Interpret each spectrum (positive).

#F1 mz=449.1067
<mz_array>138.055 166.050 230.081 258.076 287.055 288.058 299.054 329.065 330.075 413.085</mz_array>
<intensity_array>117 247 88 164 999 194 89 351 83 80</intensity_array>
<ion>"" "" "" "" "C15H11O6+" "" "C16H11O6+" "C17H13O7+" "" "C21H17O9+"</ion>
Result: The ion is C21H21O11+. Estimated probability 0.99. Elutes at 2.6 min.

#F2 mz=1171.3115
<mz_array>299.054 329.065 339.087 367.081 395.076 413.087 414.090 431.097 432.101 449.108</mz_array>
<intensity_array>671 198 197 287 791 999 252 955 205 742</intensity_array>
<ion>"C16H11O6+" "C17H13O7+" "C19H15O6+" "C20H15O7+" "C21H15O8+" "C21H17O9+" "" "C21H19O10+" "" "C21H21O11+"</ion>
Result: The ion is C54H59O29+. This ion alone may not settle the call. Estimated probability 0.94. Elutes at 2.8 min.

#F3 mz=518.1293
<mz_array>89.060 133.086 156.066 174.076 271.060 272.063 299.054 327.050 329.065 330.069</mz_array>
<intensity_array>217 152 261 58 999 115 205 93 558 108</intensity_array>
<ion>"C4H9O2+" "C6H13O3+" "C7H10NO3+" "C7H12NO4+" "C15H11O5+" "" "C16H11O6+" "C17H11O7+" "C17H13O7+" ""</ion>
Result: The ion is C24H24NO12+. Estimated probability 0.97. Elutes at 2.3 min.

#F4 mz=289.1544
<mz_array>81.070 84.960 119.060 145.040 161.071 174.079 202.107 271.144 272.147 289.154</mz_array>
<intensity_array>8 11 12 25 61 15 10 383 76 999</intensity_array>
<ion>"" "" "" "C8H5N2O+" "C9H9N2O+" "" "" "C16H19N2O2+" "" "precursor"</ion>
Result: Likely formula C16H20N2O3 ([M+H]+, ion C16H21N2O3+). Estimated probability 0.72. Elutes at 2.7 min.

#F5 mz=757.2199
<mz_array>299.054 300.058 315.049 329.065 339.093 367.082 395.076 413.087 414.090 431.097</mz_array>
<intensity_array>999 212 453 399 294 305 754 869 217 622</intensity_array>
<ion>"C16H11O6+" "" "C16H11O7+" "C17H13O7+" "C12H19O11+" "C20H15O7+" "C21H15O8+" "C21H17O9+" "" "C21H19O10+"</ion>
Result: The ion is C33H41O20+. Estimated probability 1.00. Elutes at 2.6 min.

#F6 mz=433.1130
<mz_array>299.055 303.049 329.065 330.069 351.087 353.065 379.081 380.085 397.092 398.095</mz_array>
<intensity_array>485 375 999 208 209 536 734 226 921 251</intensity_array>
<ion>"C16H11O6+" "C15H11O7+" "C17H13O7+" "" "C20H15O6+" "C19H13O7+" "C21H15O7+" "" "C21H17O8+" ""</ion>
Result: The ion is C21H21O10+. Estimated probability 1.00. Elutes at 2.7 min.

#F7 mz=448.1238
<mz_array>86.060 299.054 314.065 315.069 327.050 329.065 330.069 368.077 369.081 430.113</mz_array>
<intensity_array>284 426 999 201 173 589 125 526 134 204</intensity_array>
<ion>"C4H8NO+" "C16H11O6+" "C16H12NO6+" "" "C17H11O7+" "C17H13O7+" "" "C19H14NO7+" "" "C21H20NO9+"</ion>
Result: Likely formula C21H21NO10 ([M+H]+, ion C21H22NO10+). Estimated probability 0.98. Elutes at 2.2 min.

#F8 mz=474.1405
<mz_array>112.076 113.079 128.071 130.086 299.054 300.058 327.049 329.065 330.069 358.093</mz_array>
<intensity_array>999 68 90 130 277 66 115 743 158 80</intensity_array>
<ion>"C6H10NO+" "" "C6H10NO2+" "C6H12NO2+" "C16H11O6+" "" "C17H11O7+" "C17H13O7+" "" "C18H16NO7+"</ion>
Result: Likely formula C23H23NO10 ([M+H]+, ion C23H24NO10+). Estimated probability 0.94. Elutes at 2.2 min.

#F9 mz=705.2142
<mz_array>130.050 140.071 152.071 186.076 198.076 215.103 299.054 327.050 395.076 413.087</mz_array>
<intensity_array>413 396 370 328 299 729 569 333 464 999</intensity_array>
<ion>"C5H8NO3+" "C7H10NO2+" "C8H10NO2+" "C8H12NO4+" "C9H12NO4+" "C9H15N2O4+" "" "" "C13H19N2O10S+" ""</ion>
Result: Best formula C24H40N4O18S as [M+H]+; not identified further. Elutes at 2.5 min.

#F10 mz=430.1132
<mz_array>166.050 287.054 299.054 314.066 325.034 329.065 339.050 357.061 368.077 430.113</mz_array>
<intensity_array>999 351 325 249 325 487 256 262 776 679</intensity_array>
<ion>"C8H8NO3+" "C15H11O6+" "C16H11O6+" "C16H12NO6+" "C17H9O7+" "C17H13O7+" "C18H11O7+" "C18H13O8+" "C19H14NO7+" "precursor"</ion>
Result: The ion is C21H20NO9+. Estimated probability 0.99. Elutes at 2.4 min.

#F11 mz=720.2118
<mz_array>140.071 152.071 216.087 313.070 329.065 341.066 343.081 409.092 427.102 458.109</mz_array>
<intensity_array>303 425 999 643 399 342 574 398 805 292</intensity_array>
<ion>"C7H10NO2+" "C8H10NO2+" "C9H14NO5+" "" "" "" "" "" "C14H23N2O11S+" ""</ion>
Result: Best formula C25H41N3O19S as [M+H]+; not identified further. Elutes at 2.9 min.

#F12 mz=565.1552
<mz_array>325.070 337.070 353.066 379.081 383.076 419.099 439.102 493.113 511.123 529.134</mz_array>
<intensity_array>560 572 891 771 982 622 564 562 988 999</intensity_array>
<ion>"C18H13O6+" "C19H13O6+" "C19H13O7+" "" "C20H15O8+" "C20H19O10+" "C23H19O9+" "C26H21O10+" "C26H23O11+" "C26H25O12+"</ion>
Result: Likely formula C26H28O14 ([M+H]+, ion C26H29O14+). Class: Flavonoids. Estimated probability 1.00. Elutes at 2.6 min.

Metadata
Organism or sample type: Zea mays
Mass spectrometer: Q-Exactive
Preparation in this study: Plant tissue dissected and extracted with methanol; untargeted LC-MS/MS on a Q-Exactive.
Run details: material: corn plant tissue; extract: methanol; treatment: untreated control
Title: Corn-Bacillus Interaction V
Keywords: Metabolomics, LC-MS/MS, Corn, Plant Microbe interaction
